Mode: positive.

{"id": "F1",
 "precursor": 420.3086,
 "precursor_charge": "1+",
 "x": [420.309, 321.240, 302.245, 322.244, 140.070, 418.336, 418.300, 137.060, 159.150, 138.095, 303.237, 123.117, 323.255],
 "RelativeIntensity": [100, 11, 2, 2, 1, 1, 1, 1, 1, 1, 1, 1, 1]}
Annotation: Ion C23H43NNaO4+, likely [M+Na]+ of C23H43NO4; structure open. Likely class: Carboxylic acids and derivatives. (p = 0.94). Elutes at 394 s.
Peak assignments: m/z 420.309 C23H43NNaO4+ (precursor) | m/z 323.255 C18H36NaO3+ loss of C5H7NO | m/z 321.240 C18H34NaO3+ loss of C5H9NO | m/z 302.245 C18H33NNaO+ | m/z 140.070 C7H10NO2+ | m/z 137.060 C8H9O2+ | m/z 123.117 C9H15+

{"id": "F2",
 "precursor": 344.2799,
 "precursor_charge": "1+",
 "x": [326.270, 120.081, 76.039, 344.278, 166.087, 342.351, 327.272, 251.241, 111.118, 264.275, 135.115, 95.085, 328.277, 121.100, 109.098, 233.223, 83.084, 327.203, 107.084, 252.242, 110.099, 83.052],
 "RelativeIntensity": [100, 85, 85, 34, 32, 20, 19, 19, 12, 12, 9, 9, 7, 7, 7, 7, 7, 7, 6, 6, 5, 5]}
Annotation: Composition C19H38NO4+; not identified further. (p = 1.00). Elutes at 385 s.
Peak assignments: m/z 344.278 C19H38NO4+ (precursor) | m/z 326.270 C19H36NO3+ loss of H2O | m/z 166.087 C9H12NO2+ | m/z 120.081 C8H10N+ | m/z 95.085 C7H11+ | m/z 76.039 C2H6NO2+

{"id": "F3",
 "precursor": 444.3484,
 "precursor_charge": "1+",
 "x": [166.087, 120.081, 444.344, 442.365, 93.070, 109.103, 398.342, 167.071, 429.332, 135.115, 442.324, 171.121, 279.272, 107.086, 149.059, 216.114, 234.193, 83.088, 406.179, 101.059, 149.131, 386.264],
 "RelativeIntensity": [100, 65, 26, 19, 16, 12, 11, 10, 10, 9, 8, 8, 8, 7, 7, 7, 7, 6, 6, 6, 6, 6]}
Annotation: Ion C28H46NO3+, likely [M+H]+ of C28H45NO3; structure open. Likely class: Carboxylic acids and derivatives. (p = 0.98). Elutes at 478 s.
Peak assignments: m/z 444.344 C28H46NO3+ (precursor) | m/z 398.342 C27H44NO+ loss of CH2O2 | m/z 167.071 C9H11O3+ | m/z 166.087 C9H12NO2+ | m/z 149.059 C9H9O2+ | m/z 120.081 C8H10N+ | m/z 107.086 C8H11+ | m/z 101.059 C5H9O2+ | m/z 93.070 C7H9+

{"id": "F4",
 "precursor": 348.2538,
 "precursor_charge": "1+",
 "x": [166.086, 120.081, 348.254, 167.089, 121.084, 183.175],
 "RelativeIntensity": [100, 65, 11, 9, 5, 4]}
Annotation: Composition C21H34NO3+; not identified further. Likely class: Carboxylic acids and derivatives. (p = 1.00). Elutes at 385 s.
Peak assignments: m/z 348.254 C21H34NO3+ (precursor) | m/z 183.175 C12H23O+ | m/z 166.086 C9H12NO2+ | m/z 120.081 C8H10N+

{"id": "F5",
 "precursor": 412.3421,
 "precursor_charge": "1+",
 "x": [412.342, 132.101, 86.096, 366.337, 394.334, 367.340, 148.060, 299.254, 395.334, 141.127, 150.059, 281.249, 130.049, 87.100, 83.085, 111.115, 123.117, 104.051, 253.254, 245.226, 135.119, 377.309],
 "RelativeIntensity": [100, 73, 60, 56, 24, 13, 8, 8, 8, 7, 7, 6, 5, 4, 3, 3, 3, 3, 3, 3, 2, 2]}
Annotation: Composition C24H46NO4+; not identified further. Likely class: Carboxylic acids and derivatives. (p = 1.00). Elutes at 404 s.
Peak assignments: m/z 412.342 C24H46NO4+ (precursor) | m/z 366.337 C23H44NO2+ loss of CH2O2 | m/z 148.060 C5H10NO4+ | m/z 141.127 C9H17O+ | m/z 132.101 C6H14NO2+ | m/z 123.117 C9H15+ | m/z 86.096 C5H12N+ | m/z 83.085 C6H11+

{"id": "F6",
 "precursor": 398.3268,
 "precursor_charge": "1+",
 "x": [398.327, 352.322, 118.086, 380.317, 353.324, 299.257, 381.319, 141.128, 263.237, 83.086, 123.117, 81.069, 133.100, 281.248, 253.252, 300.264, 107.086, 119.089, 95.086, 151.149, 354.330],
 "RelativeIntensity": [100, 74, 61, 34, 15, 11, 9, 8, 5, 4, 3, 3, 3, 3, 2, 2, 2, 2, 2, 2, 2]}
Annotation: Composition C23H44NO4+; not identified further. Likely class: Carboxylic acids and derivatives. (p = 1.00). Elutes at 394 s.
Peak assignments: m/z 398.327 C23H44NO4+ (precursor) | m/z 352.322 C22H42NO2+ loss of CH2O2 | m/z 299.257 C18H35O3+ loss of C5H9NO | m/z 263.237 C18H31O+ | m/z 141.128 C9H17O+ | m/z 123.117 C9H15+ | m/z 118.086 C5H12NO2+ | m/z 83.086 C6H11+

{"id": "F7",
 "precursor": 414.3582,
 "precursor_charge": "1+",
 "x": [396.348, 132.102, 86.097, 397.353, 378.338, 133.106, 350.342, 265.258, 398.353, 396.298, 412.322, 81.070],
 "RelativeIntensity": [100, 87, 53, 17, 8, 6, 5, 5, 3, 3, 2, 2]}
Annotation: Composition C24H48NO4+; not identified further. Likely class: Carboxylic acids and derivatives. (p = 1.00). Elutes at 398 s.
Peak assignments: m/z 396.348 C24H46NO3+ loss of H2O | m/z 378.338 C24H44NO2+ loss of 2 H2O | m/z 350.342 C23H44NO+ loss of CH2O2 + H2O | m/z 132.102 C6H14NO2+ | m/z 86.097 C5H12N+

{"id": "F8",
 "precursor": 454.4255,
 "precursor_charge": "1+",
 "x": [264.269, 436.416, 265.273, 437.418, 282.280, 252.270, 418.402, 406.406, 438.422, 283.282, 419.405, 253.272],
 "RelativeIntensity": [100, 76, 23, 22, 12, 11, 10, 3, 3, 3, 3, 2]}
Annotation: [M+H]+ of Cer 28:1;O2, C28H55NO3 (rule-based lipid annotation). Elutes at 500 s.
Peak assignments: m/z 436.416 C28H54NO2+ loss of H2O | m/z 282.280 C18H36NO+ | m/z 264.269 C18H34N+ | m/z 252.270 C17H34N+

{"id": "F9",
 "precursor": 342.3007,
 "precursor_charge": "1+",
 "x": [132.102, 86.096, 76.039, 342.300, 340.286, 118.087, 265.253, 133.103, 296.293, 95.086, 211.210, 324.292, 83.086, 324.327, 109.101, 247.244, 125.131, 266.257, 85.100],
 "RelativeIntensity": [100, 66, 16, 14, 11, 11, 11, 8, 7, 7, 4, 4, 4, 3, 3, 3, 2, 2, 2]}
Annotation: Ion C20H40NO3+, likely [M+H]+ of C20H39NO3; structure open. Likely class: Carboxylic acids and derivatives. (p = 0.97). Elutes at 420 s.
Possible structures for C20H39NO3 [M+H]+ (probability): Leu-C14:0, CCCCCCCCCCCCCC(=O)NC(CC(C)C)C(=O)O 30% | something else 70%
Peak assignments: m/z 342.300 C20H40NO3+ (precursor) | m/z 265.253 C18H33O+ loss of C2H7NO2 | m/z 132.102 C6H14NO2+ | m/z 118.087 C5H12NO2+ | m/z 95.086 C7H11+ | m/z 86.096 C5H12N+ | m/z 76.039 C2H6NO2+

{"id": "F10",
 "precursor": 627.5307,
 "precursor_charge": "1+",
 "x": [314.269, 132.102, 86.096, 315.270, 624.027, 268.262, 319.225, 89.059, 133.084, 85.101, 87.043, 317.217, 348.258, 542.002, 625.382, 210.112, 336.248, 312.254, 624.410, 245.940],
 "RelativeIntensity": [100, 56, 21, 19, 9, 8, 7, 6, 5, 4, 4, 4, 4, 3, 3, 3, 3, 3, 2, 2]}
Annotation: Composition C36H71N2O6+; not identified further. Likely class: Carboxylic acids and derivatives. (p = 0.97). Elutes at 384 s.
Peak assignments: m/z 314.269 C18H36NO3+ | m/z 132.102 C6H14NO2+ | m/z 86.096 C5H12N+

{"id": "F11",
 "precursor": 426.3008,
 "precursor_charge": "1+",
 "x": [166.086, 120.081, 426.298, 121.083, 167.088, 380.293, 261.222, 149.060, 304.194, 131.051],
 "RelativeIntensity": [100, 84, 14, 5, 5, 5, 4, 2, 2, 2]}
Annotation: Ion C27H40NO3+, likely [M+H]+ of C27H39NO3; structure open. Likely class: Carboxylic acids and derivatives. (p = 0.97). Elutes at 420 s.
Peak assignments: m/z 426.298 C27H40NO3+ (precursor) | m/z 380.293 C26H38NO+ loss of CH2O2 | m/z 166.086 C9H12NO2+ | m/z 120.081 C8H10N+

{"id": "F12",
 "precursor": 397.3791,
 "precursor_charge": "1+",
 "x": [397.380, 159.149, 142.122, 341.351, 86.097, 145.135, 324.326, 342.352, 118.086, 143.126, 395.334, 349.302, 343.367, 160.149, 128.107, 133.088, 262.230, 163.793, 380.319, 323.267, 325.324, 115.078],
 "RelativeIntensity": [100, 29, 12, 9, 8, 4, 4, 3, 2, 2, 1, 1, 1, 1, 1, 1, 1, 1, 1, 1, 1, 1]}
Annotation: Ion C24H49N2O2+, likely [M+H]+ of C24H48N2O2; structure open. (p = 0.92). Elutes at 431 s.
Possible structures for C24H48N2O2 [M+H]+ (probability): CCCCCCCCCCCCCCCC(=O)NCCCCCNC(=O)CC (in silico) 13% | something else 87%
Peak assignments: m/z 397.380 C24H49N2O2+ (precursor) | m/z 343.367 C21H47N2O+ loss of C3H2O | m/z 324.326 C21H42NO+ loss of C3H7NO | m/z 159.149 C8H19N2O+ | m/z 142.122 C8H16NO+ | m/z 118.086 C5H12NO2+ | m/z 86.097 C5H12N+

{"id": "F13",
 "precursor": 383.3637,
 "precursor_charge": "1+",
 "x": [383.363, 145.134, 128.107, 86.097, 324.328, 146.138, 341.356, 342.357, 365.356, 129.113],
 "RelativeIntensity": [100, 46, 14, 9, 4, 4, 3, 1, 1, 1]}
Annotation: Ion C23H47N2O2+, likely [M+H]+ of C23H46N2O2; structure open. (p = 0.99). Elutes at 419 s.
Possible structures for C23H46N2O2 [M+H]+ (probability): CCCCCCCCCCCCCCCC(=O)NCCCCCNC(C)=O (in silico) 19% | something else 81%
Peak assignments: m/z 383.363 C23H47N2O2+ (precursor) | m/z 145.134 C7H17N2O+ | m/z 128.107 C7H14NO+ | m/z 86.097 C5H12N+

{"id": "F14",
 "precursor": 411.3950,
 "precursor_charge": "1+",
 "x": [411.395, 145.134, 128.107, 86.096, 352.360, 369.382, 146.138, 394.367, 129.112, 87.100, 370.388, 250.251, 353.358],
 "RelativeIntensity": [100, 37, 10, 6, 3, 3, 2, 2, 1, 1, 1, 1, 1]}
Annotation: Ion C25H51N2O2+, likely [M+H]+ of C25H50N2O2; structure open. (p = 0.98). Elutes at 455 s.
Possible structures for C25H50N2O2 [M+H]+ (probability): CCCCCCCCCCCCCCCCCC(=O)NCCCCCNC(C)=O (in silico) 21% | something else 79%
Peak assignments: m/z 411.395 C25H51N2O2+ (precursor) | m/z 394.367 C25H48NO2+ loss of NH3 | m/z 145.134 C7H17N2O+ | m/z 128.107 C7H14NO+ | m/z 86.096 C5H12N+

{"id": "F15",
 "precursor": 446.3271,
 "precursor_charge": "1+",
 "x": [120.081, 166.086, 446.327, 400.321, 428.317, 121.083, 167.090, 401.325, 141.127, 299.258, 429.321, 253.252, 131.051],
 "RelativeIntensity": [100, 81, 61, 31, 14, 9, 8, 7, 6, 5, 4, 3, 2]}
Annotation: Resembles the [M+H]+ spectrum of 3-hydroxytetradecanoyl phenylalanine (CCCCCCCCCCCC(O)CC(=O)NC(Cc1ccccc1)C(=O)O, m/z 392.2795); the precursor differs by +C4H6. So [M+H]+ of C27H43NO4. Treat the relationship as a lead only. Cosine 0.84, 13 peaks. Elutes at 405 s.
Peak assignments: m/z 446.327 C27H44NO4+ (precursor) | m/z 428.317 C27H42NO3+ loss of H2O | m/z 400.321 C26H42NO2+ loss of CH2O2 | m/z 166.086 C9H12NO2+ | m/z 120.081 C8H10N+

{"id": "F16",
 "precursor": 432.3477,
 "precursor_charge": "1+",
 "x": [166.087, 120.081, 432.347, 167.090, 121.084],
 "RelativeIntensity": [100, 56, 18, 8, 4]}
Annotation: C27H45NO3, [M+H]+, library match (level 2). SMILES CCCCCCCCCCCCCCCCCC(=O)NC(Cc1ccccc1)C(=O)O Chain, branch and double-bond positions are not determined. Elutes at 485 s.
Peak assignments: m/z 432.347 C27H46NO3+ (precursor) | m/z 166.087 C9H12NO2+ | m/z 120.081 C8H10N+

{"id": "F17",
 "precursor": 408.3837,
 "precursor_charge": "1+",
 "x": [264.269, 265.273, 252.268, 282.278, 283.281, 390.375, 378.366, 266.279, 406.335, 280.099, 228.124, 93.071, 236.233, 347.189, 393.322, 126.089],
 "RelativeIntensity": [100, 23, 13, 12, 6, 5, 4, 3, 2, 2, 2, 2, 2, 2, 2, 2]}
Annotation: Composition C26H50NO2+; not identified further. Likely class: Sphingolipids. (p = 0.95). Elutes at 470 s.
Peak assignments: m/z 264.269 C18H34N+ | m/z 252.268 C17H34N+

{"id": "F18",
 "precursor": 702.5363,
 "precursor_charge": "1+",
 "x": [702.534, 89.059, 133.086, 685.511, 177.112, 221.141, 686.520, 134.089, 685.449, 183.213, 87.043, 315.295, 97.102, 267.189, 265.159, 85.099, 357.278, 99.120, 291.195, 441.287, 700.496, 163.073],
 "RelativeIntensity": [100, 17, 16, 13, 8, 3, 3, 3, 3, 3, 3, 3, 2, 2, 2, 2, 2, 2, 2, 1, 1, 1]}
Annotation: Composition C35H76NO12+; not identified further. Likely class: Organooxygen compounds. (p = 0.98). Elutes at 414 s.
Peak assignments: m/z 702.534 C35H76NO12+ (precursor) | m/z 685.511 C35H73O12+ loss of NH3 | m/z 357.278 C24H37O2+ | m/z 291.195 C18H27O3+ | m/z 265.159 C19H21O+ | m/z 221.141 C13H19NO2+• | m/z 177.112 C8H17O4+ | m/z 133.086 C6H13O3+ | m/z 89.059 C4H9O2+ | m/z 87.043 C4H7O2+

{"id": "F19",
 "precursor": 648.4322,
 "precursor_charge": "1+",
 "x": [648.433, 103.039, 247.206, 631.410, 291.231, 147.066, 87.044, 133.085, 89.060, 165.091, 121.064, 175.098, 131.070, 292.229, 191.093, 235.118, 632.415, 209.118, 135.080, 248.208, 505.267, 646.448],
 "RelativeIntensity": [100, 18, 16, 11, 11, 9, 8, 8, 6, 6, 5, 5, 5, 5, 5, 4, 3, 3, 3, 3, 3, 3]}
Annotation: Composition C33H62NO11+; not identified further. (p = 0.99). Elutes at 387 s.
Peak assignments: m/z 648.433 C33H62NO11+ (precursor) | m/z 247.206 C17H27O+ | m/z 235.118 C10H19O6+ | m/z 209.118 C12H17O3+ | m/z 191.093 C11H13NO2+• | m/z 165.091 C10H13O2+ | m/z 147.066 C6H11O4+ | m/z 135.080 C9H11O+ | m/z 131.070 C6H11O3+ | m/z 121.064 C8H9O+ | m/z 103.039 C4H7O3+ | m/z 89.060 C4H9O2+ | m/z 87.044 C4H7O2+

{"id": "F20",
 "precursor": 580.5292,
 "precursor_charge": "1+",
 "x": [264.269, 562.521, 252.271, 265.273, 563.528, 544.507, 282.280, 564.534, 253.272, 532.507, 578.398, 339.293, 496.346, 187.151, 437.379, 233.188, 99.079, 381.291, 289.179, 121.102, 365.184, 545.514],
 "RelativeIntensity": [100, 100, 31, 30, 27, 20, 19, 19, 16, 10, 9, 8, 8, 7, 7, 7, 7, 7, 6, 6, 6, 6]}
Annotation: Ion C36H70NO4+, likely [M+H]+ of C36H69NO4; structure open. Likely class: Sphingolipids. (p = 0.95). Elutes at 535 s.
Peak assignments: m/z 562.521 C36H68NO3+ loss of H2O | m/z 544.507 C36H66NO2+ loss of 2 H2O | m/z 282.280 C18H36NO+ | m/z 264.269 C18H34N+

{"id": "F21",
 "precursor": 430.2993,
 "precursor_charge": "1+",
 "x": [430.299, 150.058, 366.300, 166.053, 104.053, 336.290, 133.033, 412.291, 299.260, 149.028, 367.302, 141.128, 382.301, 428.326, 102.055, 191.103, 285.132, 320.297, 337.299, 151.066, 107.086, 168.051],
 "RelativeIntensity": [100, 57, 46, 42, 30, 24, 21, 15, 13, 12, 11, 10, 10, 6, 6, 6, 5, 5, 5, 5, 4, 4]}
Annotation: Composition C23H44NO4S+; not identified further. (p = 0.99). Elutes at 390 s.
Peak assignments: m/z 430.299 C23H44NO4S+ (precursor) | m/z 366.300 C22H40NO3+ loss of CH4OS | m/z 336.290 C21H38NO2+ loss of C2H6O2S | m/z 299.260 C21H33N+• | m/z 166.053 C5H12NO3S+ | m/z 150.058 C5H12NO2S+ | m/z 149.028 C5H9O3S+ | m/z 107.086 C8H11+ | m/z 104.053 C4H10NS+ | m/z 102.055 C4H8NO2+

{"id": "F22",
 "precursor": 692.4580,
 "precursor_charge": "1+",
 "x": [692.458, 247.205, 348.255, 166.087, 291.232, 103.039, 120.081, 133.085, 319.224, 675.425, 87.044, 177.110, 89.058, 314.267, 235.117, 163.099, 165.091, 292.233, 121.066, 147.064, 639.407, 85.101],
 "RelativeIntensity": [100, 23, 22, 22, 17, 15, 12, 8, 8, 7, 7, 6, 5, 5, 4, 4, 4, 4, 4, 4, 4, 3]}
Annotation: Composition C35H66NO12+; not identified further. (p = 0.93). Elutes at 386 s.
Possible structures for C35H62O12 [M+NH4]+ (probability): CCCCCCCCCc1ccc(OCCOCCOCCOCCOCCOCCOCCOCCOCCOCC(=O)O)cc1 30% | CCCCCCCCCCc1ccc(OCCOCCOCCOCCOCCOCCOCCOCCOCCO)c(C(=O)O)c1 3% | something else 67%
Peak assignments: m/z 692.458 C35H66NO12+ (precursor) | m/z 291.232 C19H31O2+ | m/z 247.205 C17H27O+ | m/z 235.117 C10H19O6+ | m/z 166.087 C9H12NO2+ | m/z 165.091 C10H13O2+ | m/z 163.099 C10H13NO+• | m/z 133.085 C6H13O3+ | m/z 120.081 C8H10N+ | m/z 103.039 C4H7O3+ | m/z 87.044 C4H7O2+ | m/z 85.101 C6H13+

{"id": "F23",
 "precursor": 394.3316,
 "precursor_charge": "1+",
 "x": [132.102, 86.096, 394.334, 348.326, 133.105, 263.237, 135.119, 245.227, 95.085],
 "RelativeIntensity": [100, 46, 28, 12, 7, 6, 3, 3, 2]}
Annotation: Composition C24H44NO3+; not identified further. Likely class: Carboxylic acids and derivatives. (p = 1.00). Elutes at 441 s.
Peak assignments: m/z 394.334 C24H44NO3+ (precursor) | m/z 348.326 C23H42NO+ loss of CH2O2 | m/z 263.237 C18H31O+ | m/z 132.102 C6H14NO2+ | m/z 86.096 C5H12N+

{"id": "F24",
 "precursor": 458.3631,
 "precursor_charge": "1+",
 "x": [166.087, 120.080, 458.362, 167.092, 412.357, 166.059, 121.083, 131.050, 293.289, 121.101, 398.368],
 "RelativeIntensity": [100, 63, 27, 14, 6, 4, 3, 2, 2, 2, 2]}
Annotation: Composition C29H48NO3+; not identified further. Likely class: Carboxylic acids and derivatives. (p = 0.96). Elutes at 487 s.
Peak assignments: m/z 458.362 C29H48NO3+ (precursor) | m/z 412.357 C28H46NO+ loss of CH2O2 | m/z 166.087 C9H12NO2+ | m/z 120.080 C8H10N+

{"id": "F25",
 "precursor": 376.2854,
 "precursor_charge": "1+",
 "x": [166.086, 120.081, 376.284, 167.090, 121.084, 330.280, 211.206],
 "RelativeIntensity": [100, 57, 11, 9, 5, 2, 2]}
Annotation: Composition C23H38NO3+; not identified further. Likely class: Carboxylic acids and derivatives. (p = 1.00). Elutes at 420 s.
Peak assignments: m/z 376.284 C23H38NO3+ (precursor) | m/z 166.086 C9H12NO2+ | m/z 120.081 C8H10N+

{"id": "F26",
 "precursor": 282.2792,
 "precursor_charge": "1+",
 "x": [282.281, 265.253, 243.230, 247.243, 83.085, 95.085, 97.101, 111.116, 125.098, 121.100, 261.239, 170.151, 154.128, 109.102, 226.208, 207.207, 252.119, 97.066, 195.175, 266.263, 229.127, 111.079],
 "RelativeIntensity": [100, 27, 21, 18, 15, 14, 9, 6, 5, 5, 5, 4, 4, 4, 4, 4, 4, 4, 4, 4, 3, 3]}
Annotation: Composition C18H36NO+; not identified further. (p = 1.00). Elutes at 435 s.
Peak assignments: m/z 282.281 C18H36NO+ (precursor) | m/z 265.253 C18H33O+ loss of NH3 | m/z 247.243 C18H31+ loss of H2O + NH3 | m/z 195.175 C13H23O+ loss of C5H13N | m/z 111.116 C8H15+ | m/z 109.102 C8H13+ | m/z 97.101 C7H13+ | m/z 95.085 C7H11+ | m/z 83.085 C6H11+

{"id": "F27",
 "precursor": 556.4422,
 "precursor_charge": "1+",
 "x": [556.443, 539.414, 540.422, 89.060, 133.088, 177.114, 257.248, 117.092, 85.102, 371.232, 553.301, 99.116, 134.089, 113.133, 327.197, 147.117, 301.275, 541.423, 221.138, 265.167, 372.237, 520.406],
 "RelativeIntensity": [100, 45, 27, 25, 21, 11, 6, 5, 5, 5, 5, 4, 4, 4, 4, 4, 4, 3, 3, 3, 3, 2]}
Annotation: Composition C28H62NO9+; not identified further. (p = 1.00). Elutes at 400 s.
Peak assignments: m/z 556.443 C28H62NO9+ (precursor) | m/z 539.414 C28H59O9+ loss of NH3 | m/z 257.248 C16H33O2+ | m/z 221.138 C10H21O5+ | m/z 147.117 C11H15+ | m/z 117.092 C6H13O2+ | m/z 113.133 C8H17+ | m/z 99.116 C7H15+ | m/z 89.060 C4H9O2+

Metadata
Organism: Homo sapiens
MS platform: maXis impact HD
Extract: 90% ethanol-water
Method: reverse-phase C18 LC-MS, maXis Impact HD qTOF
Material: stool (fecal swab)
Project: American Gut Phase 1 - Metabolomics
MassIVE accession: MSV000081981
